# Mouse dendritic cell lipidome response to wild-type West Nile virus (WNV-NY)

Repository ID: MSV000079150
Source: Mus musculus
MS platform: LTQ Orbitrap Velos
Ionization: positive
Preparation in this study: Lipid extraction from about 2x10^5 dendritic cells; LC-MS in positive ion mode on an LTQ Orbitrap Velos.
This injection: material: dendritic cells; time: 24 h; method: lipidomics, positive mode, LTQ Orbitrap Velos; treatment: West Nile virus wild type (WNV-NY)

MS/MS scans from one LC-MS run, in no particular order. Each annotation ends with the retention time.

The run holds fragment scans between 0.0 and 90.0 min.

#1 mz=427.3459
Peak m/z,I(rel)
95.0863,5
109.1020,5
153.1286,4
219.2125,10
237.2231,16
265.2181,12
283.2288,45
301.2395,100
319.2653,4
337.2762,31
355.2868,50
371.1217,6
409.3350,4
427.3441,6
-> C25H47O5+; most likely C25H46O5 as [M+H]+. No structure assigned. Confidence 0.75. Observed at 24.40 min.
Fragment ions: 427.3441 = precursor; 409.3350 = C25H45O4+ (H2O lost); 355.2868 = C21H39O4+ (C4H8O lost); 337.2762 = C21H37O3+ (C4H10O2 lost); 301.2395 = C17H33O4+ (C8H14O lost); 283.2288 = C17H31O3+ (C8H16O2 lost); 265.2181 = C17H29O2+ (C8H18O3 lost); 237.2231 = C16H29O+ (C9H18O4 lost); 219.2125 = C16H27+; 109.1020 = C8H13+; 95.0863 = C7H11+

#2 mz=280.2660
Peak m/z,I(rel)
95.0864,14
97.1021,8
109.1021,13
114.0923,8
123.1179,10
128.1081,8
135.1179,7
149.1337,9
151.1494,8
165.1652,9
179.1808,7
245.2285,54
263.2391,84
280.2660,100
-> Composition C18H34NO+; not identified further. Confidence 1.00. Observed at 26.56 min.
Fragment ions: 280.2660 = precursor; 263.2391 = C18H31O+ (NH3 lost); 245.2285 = C18H29+ (H2O + NH3 lost); 179.1808 = C13H23+ (C5H11NO lost); 165.1652 = C12H21+ (C6H13NO lost); 151.1494 = C11H19+ (C7H15NO lost); 149.1337 = C11H17+ (C7H17NO lost); 135.1179 = C10H15+ (C8H19NO lost); 128.1081 = C7H14NO+ (C11H20 lost); 123.1179 = C9H15+ (C9H19NO lost); 114.0923 = C6H12NO+ (C12H22 lost); 109.1021 = C8H13+ (C10H21NO lost); 97.1021 = C7H13+ (C11H21NO lost); 95.0864 = C7H11+ (C11H23NO lost)

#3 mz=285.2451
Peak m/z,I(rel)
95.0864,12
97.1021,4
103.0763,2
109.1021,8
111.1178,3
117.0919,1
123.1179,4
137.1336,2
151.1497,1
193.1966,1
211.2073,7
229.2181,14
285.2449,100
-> Composition C17H33O3+; not identified further. Confidence 1.00. Observed at 24.10 min.
Fragment ions: 285.2449 = precursor; 229.2181 = C14H29O2+ (C3H4O lost); 211.2073 = C14H27O+ (C3H6O2 lost); 193.1966 = C14H25+ (C3H8O3 lost); 151.1497 = C11H19+ (C6H14O3 lost); 137.1336 = C10H17+ (C7H16O3 lost); 123.1179 = C9H15+ (C8H18O3 lost); 117.0919 = C6H13O2+ (C11H20O lost); 111.1178 = C8H15+ (C9H18O3 lost); 109.1021 = C8H13+ (C9H20O3 lost); 103.0763 = C5H11O2+ (C12H22O lost); 97.1021 = C7H13+ (C10H20O3 lost); 95.0864 = C7H11+ (C10H22O3 lost)

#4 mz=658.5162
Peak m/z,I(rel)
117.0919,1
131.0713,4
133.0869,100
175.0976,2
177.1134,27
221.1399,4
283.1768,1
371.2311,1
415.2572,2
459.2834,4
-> C33H72NO11+; most likely C33H68O11 as [M+NH4]+. No structure assigned. Confidence 0.96. Observed at 24.46 min.
Fragment ions: 459.2834 = C20H43O11+ (C13H29N lost); 221.1399 = C10H21O5+; 177.1134 = C8H17O4+; 133.0869 = C6H13O3+
Chance of each structure for C33H68O11 [M+NH4]+: CC(C)CCCCCCCCCCOCCOCCOCCOCCOCCOCCOCCOCCOCCOCCO, p=0.24; C13-Alcohol-10-ethoxylate, CCCCCCCCCCCCCOCCOCCOCCOCCOCCOCCOCCOCCOCCOCCO, p=0.20; something else, p=0.56

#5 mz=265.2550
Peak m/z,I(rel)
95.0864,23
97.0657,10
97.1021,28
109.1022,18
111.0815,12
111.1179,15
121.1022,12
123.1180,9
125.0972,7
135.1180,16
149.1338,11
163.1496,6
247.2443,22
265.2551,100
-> Composition C18H33O+; not identified further. Class: Fatty Acyls. Confidence 1.00. Observed at 30.65 min.
Fragment ions: 265.2551 = precursor; 247.2443 = C18H31+ (H2O lost); 163.1496 = C12H19+ (C6H14O lost); 149.1338 = C11H17+ (C7H16O lost); 135.1180 = C10H15+ (C8H18O lost); 125.0972 = C8H13O+ (C10H20 lost); 123.1180 = C9H15+ (C9H18O lost); 121.1022 = C9H13+ (C9H20O lost); 111.1179 = C8H15+ (C10H18O lost); 111.0815 = C7H11O+ (C11H22 lost); 109.1022 = C8H13+ (C10H20O lost); 97.1021 = C7H13+ (C11H20O lost); 97.0657 = C6H9O+ (C12H24 lost); 95.0864 = C7H11+ (C11H22O lost)

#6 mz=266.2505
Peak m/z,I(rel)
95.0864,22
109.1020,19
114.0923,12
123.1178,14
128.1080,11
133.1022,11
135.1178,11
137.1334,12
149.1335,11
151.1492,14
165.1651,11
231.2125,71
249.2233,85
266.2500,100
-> Composition C17H32NO+; not identified further. Confidence 0.96. Observed at 22.84 min.
Fragment ions: 266.2500 = precursor; 249.2233 = C17H29O+ (NH3 lost); 231.2125 = C17H27+ (H2O + NH3 lost); 165.1651 = C12H21+ (C5H11NO lost); 151.1492 = C11H19+ (C6H13NO lost); 149.1335 = C11H17+ (C6H15NO lost); 137.1334 = C10H17+ (C7H15NO lost); 135.1178 = C10H15+ (C7H17NO lost); 133.1022 = C10H13+ (C7H19NO lost); 128.1080 = C7H14NO+ (C10H18 lost); 123.1178 = C9H15+ (C8H17NO lost); 114.0923 = C6H12NO+ (C11H20 lost); 109.1020 = C8H13+ (C9H19NO lost); 95.0864 = C7H11+ (C10H21NO lost)

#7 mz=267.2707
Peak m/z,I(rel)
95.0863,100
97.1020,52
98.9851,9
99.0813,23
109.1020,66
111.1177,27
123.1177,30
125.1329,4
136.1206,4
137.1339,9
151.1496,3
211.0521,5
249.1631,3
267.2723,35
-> Composition C18H35O+; not identified further. Confidence 1.00. Observed at 43.10 min.
Fragment ions: 267.2723 = precursor; 137.1339 = C10H17+ (C8H18O lost); 125.1329 = C9H17+ (C9H18O lost); 123.1177 = C9H15+ (C9H20O lost); 111.1177 = C8H15+ (C10H20O lost); 109.1020 = C8H13+ (C10H22O lost); 99.0813 = C6H11O+ (C12H24 lost); 97.1020 = C7H13+ (C11H22O lost); 95.0863 = C7H11+ (C11H24O lost)

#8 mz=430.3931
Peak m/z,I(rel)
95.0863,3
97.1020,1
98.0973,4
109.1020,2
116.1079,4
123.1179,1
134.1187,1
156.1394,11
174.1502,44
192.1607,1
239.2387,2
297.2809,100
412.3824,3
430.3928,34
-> C25H52NO4+; most likely C25H51NO4 as [M+H]+. No structure assigned. Class: Fatty Acyls. Confidence 0.98. Observed at 45.18 min.
Fragment ions: 430.3928 = precursor; 297.2809 = C19H37O2+ (C6H15NO2 lost); 174.1502 = C9H20NO2+; 156.1394 = C9H18NO+; 98.0973 = C6H12N+
Chance of each structure for C25H51NO4 [M+H]+: CCCCCCCCCCCCCCCC(=O)OC(C)CN(CC(C)O)CC(C)O (in silico), p=0.17; something else, p=0.83

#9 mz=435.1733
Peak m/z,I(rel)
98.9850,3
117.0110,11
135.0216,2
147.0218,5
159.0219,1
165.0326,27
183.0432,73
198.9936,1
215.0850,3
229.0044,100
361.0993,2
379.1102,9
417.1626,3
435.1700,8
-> C19H33O7P2+; most likely C19H32O7P2 as [M+H]+. No structure assigned. Class: Benzene and substituted derivatives. Confidence 0.94. Observed at 23.86 min.
Fragment ions: 435.1700 = precursor; 379.1102 = C15H25O7P2+ (C4H8 lost); 229.0044 = C5H11O6P2+; 165.0326 = C5H10O4P+; 147.0218 = C5H8O3P+
Chance of each structure for C19H32O7P2 [M+H]+: CC(C)(C)c1ccc(OP2OCC(CO)(COP(O)O)CO2)c(C(C)(C)C)c1 (in silico), p=0.20; something else, p=0.80

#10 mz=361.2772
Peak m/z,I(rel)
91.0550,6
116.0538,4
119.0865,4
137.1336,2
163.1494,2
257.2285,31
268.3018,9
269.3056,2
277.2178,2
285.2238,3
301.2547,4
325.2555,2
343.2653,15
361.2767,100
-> Composition C23H37O3+; not identified further. Confidence 0.99. Observed at 23.52 min.
Fragment ions: 361.2767 = precursor; 343.2653 = C23H35O2+ (H2O lost); 325.2555 = C23H33O+ (2 H2O lost); 301.2547 = C21H33O+ (C2H4O2 lost); 285.2238 = C20H29O+ (C3H8O2 lost); 277.2178 = C18H29O2+ (C5H8O lost); 257.2285 = C19H29+ (C4H8O3 lost); 163.1494 = C12H19+ (C11H18O3 lost); 137.1336 = C10H17+; 119.0865 = C9H11+; 91.0550 = C7H7+

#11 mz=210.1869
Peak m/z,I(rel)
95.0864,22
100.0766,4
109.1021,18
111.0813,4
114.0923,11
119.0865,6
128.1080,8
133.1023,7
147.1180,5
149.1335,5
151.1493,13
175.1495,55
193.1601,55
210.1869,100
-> Composition C13H24NO+; not identified further. Confidence 0.99. Observed at 25.91 min.
Fragment ions: 210.1869 = precursor; 193.1601 = C13H21O+ (NH3 lost); 175.1495 = C13H19+ (H2O + NH3 lost); 151.1493 = C11H19+ (C2H5NO lost); 149.1335 = C11H17+ (C2H7NO lost); 147.1180 = C11H15+ (C2H9NO lost); 133.1023 = C10H13+ (C3H11NO lost); 128.1080 = C7H14NO+ (C6H10 lost); 114.0923 = C6H12NO+ (C7H12 lost); 111.0813 = C7H11O+ (C6H13N lost); 109.1021 = C8H13+ (C5H11NO lost); 100.0766 = C5H10NO+ (C8H14 lost); 95.0864 = C7H11+ (C6H13NO lost)

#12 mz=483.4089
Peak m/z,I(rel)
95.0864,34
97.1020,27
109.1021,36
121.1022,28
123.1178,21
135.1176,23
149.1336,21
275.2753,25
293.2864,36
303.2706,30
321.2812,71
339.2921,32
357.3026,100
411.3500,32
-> Formula C29H54O5 ([M+H]+), rings plus double bonds: 3. No structure assigned. Observed at 39.92 min.
Fragment ions: 411.3500 = C25H47O4+ (C4H8O lost); 357.3026 = C21H41O4+ (C8H14O lost); 339.2921 = C21H39O3+ (C8H16O2 lost); 321.2812 = C21H37O2+ (C8H18O3 lost); 293.2864 = C20H37O+ (C9H18O4 lost); 275.2753 = C20H35+; 149.1336 = C11H17+; 135.1176 = C10H15+; 123.1178 = C9H15+; 121.1022 = C9H13+; 109.1021 = C8H13+; 97.1020 = C7H13+; 95.0864 = C7H11+

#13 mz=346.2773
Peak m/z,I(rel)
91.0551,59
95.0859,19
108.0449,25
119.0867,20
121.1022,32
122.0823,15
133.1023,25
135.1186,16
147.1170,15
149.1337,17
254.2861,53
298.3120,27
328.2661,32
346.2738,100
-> Composition C22H36NO2+; not identified further. Confidence 1.00. Observed at 25.01 min.
Fragment ions: 346.2738 = precursor; 328.2661 = C22H34NO+ (H2O lost); 149.1337 = C11H17+ (C11H19NO2 lost); 135.1186 = C10H15+; 133.1023 = C10H13+; 121.1022 = C9H13+; 119.0867 = C9H11+; 108.0449 = C6H6NO+; 95.0859 = C7H11+; 91.0551 = C7H7+

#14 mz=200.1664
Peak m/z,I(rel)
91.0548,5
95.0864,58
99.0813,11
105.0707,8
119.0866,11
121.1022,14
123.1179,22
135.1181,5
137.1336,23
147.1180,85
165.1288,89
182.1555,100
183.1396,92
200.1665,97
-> Composition C11H22NO2+; not identified further. Confidence 0.97. Observed at 23.09 min.
Fragment ions: 200.1665 = precursor; 183.1396 = C11H19O2+ (NH3 lost); 182.1555 = C11H20NO+ (H2O lost); 165.1288 = C11H17O+ (H2O + NH3 lost); 147.1180 = C11H15+ (2 H2O + NH3 lost); 137.1336 = C10H17+ (CH5NO2 lost); 135.1181 = C10H15+ (CH7NO2 lost); 123.1179 = C9H15+ (C2H7NO2 lost); 121.1022 = C9H13+ (C2H9NO2 lost); 119.0866 = C9H11+ (C2H11NO2 lost); 105.0707 = C8H9+ (C3H13NO2 lost); 99.0813 = C6H11O+ (C5H11NO lost); 95.0864 = C7H11+ (C4H11NO2 lost); 91.0548 = C7H7+ (C4H15NO2 lost)

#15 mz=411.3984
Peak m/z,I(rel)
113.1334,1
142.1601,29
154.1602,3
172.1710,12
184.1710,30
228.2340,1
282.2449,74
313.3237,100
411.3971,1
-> C25H51N2O2+; most likely C25H50N2O2 as [M+H]+. No structure assigned. Confidence 0.72. Observed at 35.60 min.
Fragment ions: 411.3971 = precursor; 313.3237 = C19H41N2O+ (C6H10O lost); 282.2449 = C17H32NO2+ (C8H19N lost); 184.1710 = C11H22NO+; 172.1710 = C10H22NO+; 142.1601 = C9H20N+

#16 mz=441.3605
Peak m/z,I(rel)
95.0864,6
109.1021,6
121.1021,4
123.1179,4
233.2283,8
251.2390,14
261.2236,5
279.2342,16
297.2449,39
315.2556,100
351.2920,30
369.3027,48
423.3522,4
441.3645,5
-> Best formula C26H48O5 as [M+H]+; not identified further. Observed at 27.02 min.
Fragment ions: 441.3645 = precursor; 369.3027 = C22H41O4+ (C4H8O lost); 351.2920 = C22H39O3+ (C4H10O2 lost); 315.2556 = C18H35O4+ (C8H14O lost); 297.2449 = C18H33O3+ (C8H16O2 lost); 279.2342 = C18H31O2+ (C8H18O3 lost); 251.2390 = C17H31O+ (C9H18O4 lost); 233.2283 = C17H29+; 123.1179 = C9H15+; 109.1021 = C8H13+; 95.0864 = C7H11+

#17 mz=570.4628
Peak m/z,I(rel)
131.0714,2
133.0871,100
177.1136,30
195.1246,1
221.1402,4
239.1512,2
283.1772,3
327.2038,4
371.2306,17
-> C29H64NO9+; most likely C29H60O9 as [M+NH4]+. No structure assigned. Confidence 0.92. Observed at 24.91 min.
Fragment ions: 371.2306 = C16H35O9+ (C13H29N lost); 327.2038 = C14H31O8+; 221.1402 = C10H21O5+; 177.1136 = C8H17O4+; 133.0871 = C6H13O3+
Chance of each structure for C29H60O9 [M+NH4]+: CCCCCCCCCCCC(C)OCCOCCOCCOCCOCCOCCOCCOCCO, p=0.27; CCCCCCCCCCCCCOCCOCCOCCOCCOCCOCCOCCOCCO, p=0.18; something else, p=0.55

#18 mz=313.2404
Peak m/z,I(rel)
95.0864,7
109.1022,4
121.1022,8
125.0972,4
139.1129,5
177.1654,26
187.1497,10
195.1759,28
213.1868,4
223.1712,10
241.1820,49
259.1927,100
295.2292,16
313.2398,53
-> Tentative composition C18H33O4+. Confidence 0.67. Observed at 24.49 min.
Fragment ions: 313.2398 = precursor; 295.2292 = C18H31O3+ (H2O lost); 259.1927 = C14H27O4+ (C4H6 lost); 241.1820 = C14H25O3+ (C4H8O lost); 223.1712 = C14H23O2+ (C4H10O2 lost); 213.1868 = C13H25O2+ (C5H8O2 lost); 195.1759 = C13H23O+ (C5H10O3 lost); 177.1654 = C13H21+ (C5H12O4 lost); 139.1129 = C9H15O+ (C9H18O3 lost); 121.1022 = C9H13+ (C9H20O4 lost); 95.0864 = C7H11+
Chance of each structure for C18H32O4 [M+H]+: 1,6-dioxacycloicosane-7,20-dione, O=C1CCCCCCCCCCCCC(=O)OCCCCO1, p=0.23; something else, p=0.77

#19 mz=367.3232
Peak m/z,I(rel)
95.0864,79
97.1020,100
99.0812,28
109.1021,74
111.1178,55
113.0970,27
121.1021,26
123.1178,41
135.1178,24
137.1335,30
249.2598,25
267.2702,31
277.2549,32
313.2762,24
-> The ion is best explained as C23H43O3+. Observed at 28.62 min.
Fragment ions: 313.2762 = C19H37O3+ (C4H6 lost); 277.2549 = C19H33O+ (C4H10O2 lost); 267.2702 = C18H35O+ (C5H8O2 lost); 249.2598 = C18H33+ (C5H10O3 lost); 137.1335 = C10H17+; 135.1178 = C10H15+; 123.1178 = C9H15+; 121.1021 = C9H13+; 113.0970 = C7H13O+; 111.1178 = C8H15+; 109.1021 = C8H13+; 99.0812 = C6H11O+; 97.1020 = C7H13+; 95.0864 = C7H11+

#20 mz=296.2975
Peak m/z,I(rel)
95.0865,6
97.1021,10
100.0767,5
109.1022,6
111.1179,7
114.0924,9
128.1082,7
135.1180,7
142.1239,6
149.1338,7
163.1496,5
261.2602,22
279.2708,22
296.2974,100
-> Composition C19H38NO+; not identified further. Confidence 1.00. Observed at 35.73 min.
Fragment ions: 296.2974 = precursor; 279.2708 = C19H35O+ (NH3 lost); 261.2602 = C19H33+ (H2O + NH3 lost); 149.1338 = C11H17+ (C8H21NO lost); 142.1239 = C8H16NO+ (C11H22 lost); 135.1180 = C10H15+ (C9H23NO lost); 128.1082 = C7H14NO+ (C12H24 lost); 114.0924 = C6H12NO+ (C13H26 lost); 111.1179 = C8H15+ (C11H23NO lost); 109.1022 = C8H13+ (C11H25NO lost); 100.0767 = C5H10NO+ (C14H28 lost); 97.1021 = C7H13+ (C12H25NO lost); 95.0865 = C7H11+

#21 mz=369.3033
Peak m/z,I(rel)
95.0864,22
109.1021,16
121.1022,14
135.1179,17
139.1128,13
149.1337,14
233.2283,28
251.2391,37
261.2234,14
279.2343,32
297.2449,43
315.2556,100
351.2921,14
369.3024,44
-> Composition C22H41O4+; not identified further. Confidence 0.92. Observed at 42.85 min.
Fragment ions: 369.3024 = precursor; 351.2921 = C22H39O3+ (H2O lost); 315.2556 = C18H35O4+ (C4H6 lost); 297.2449 = C18H33O3+ (C4H8O lost); 279.2343 = C18H31O2+ (C4H10O2 lost); 251.2391 = C17H31O+ (C5H10O3 lost); 233.2283 = C17H29+ (C5H12O4 lost); 149.1337 = C11H17+; 139.1128 = C9H15O+; 135.1179 = C10H15+; 121.1022 = C9H13+; 109.1021 = C8H13+; 95.0864 = C7H11+
Chance of each structure: 1,6-dioxacyclotetracosane-7,24-dione, O=C1CCCCCCCCCCCCCCCCC(=O)OCCCCO1 as [M+H]+, p=0.14; O=C(O)CCCCCCCCCCCCCCCCC(=O)OCCCCO as [M+H-H2O]+ (in silico), p=0.04; something else, p=0.82

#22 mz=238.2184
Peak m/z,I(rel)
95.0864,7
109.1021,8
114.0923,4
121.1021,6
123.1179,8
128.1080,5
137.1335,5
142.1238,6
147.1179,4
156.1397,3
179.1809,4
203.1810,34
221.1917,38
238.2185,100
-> Composition C15H28NO+; not identified further. Confidence 0.99. Observed at 26.12 min.
Fragment ions: 238.2185 = precursor; 221.1917 = C15H25O+ (NH3 lost); 203.1810 = C15H23+ (H2O + NH3 lost); 179.1809 = C13H23+ (C2H5NO lost); 156.1397 = C9H18NO+ (C6H10 lost); 142.1238 = C8H16NO+ (C7H12 lost); 137.1335 = C10H17+ (C5H11NO lost); 128.1080 = C7H14NO+ (C8H14 lost); 123.1179 = C9H15+ (C6H13NO lost); 121.1021 = C9H13+ (C6H15NO lost); 114.0923 = C6H12NO+ (C9H16 lost); 109.1021 = C8H13+ (C7H15NO lost); 95.0864 = C7H11+ (C8H17NO lost)

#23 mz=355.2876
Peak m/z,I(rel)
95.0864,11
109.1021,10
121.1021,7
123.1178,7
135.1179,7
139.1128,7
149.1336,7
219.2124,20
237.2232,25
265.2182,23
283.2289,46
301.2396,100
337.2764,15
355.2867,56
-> Composition C21H39O4+; not identified further. Confidence 0.96. Observed at 37.07 min.
Fragment ions: 355.2867 = precursor; 337.2764 = C21H37O3+ (H2O lost); 301.2396 = C17H33O4+ (C4H6 lost); 283.2289 = C17H31O3+ (C4H8O lost); 265.2182 = C17H29O2+ (C4H10O2 lost); 237.2232 = C16H29O+ (C5H10O3 lost); 219.2124 = C16H27+ (C5H12O4 lost); 149.1336 = C11H17+; 139.1128 = C9H15O+; 135.1179 = C10H15+; 123.1178 = C9H15+; 121.1021 = C9H13+; 109.1021 = C8H13+; 95.0864 = C7H11+
Chance of each structure for C21H38O4 [M+H]+: 1,6-dioxacyclotricosane-7,23-dione, O=C1CCCCCCCCCCCCCCCC(=O)OCCCCO1, p=0.13; something else, p=0.87

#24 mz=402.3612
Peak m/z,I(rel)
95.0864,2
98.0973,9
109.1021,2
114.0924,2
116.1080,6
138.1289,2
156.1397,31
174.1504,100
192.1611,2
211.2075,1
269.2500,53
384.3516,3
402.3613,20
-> C23H48NO4+; most likely C23H47NO4 as [M+H]+. No structure assigned. Confidence 0.98. Observed at 35.32 min.
Fragment ions: 402.3613 = precursor; 269.2500 = C17H33O2+ (C6H15NO2 lost); 174.1504 = C9H20NO2+; 156.1397 = C9H18NO+; 116.1080 = C6H14NO+; 98.0973 = C6H12N+
